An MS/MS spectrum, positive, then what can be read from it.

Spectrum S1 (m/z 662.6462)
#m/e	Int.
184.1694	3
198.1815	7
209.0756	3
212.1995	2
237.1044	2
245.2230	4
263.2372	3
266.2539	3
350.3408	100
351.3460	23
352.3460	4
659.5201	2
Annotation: The ion is C43H84NO3+. Estimated probability 0.91. Retention 6.2 min.
Assigned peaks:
350.3408 C23H44NO+

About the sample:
Mass spectrometer: maXis
Preparation in this study: Chemically synthesized acyl ester mixtures; LC-MS/MS on Bruker maXis HD Q-ToF, Kinetex polar C18 column, water/acetonitrile with 0.1% formic acid gradient, positive mode.
Material: synthetic acyl ester mixture with fatty acid C21:0
Run type: standard
Method: LC-MS/MS, maXis Q-ToF, positive mode
Dataset: Synthetic mixtures of acyl esters
Keywords: acyl esters, lipid
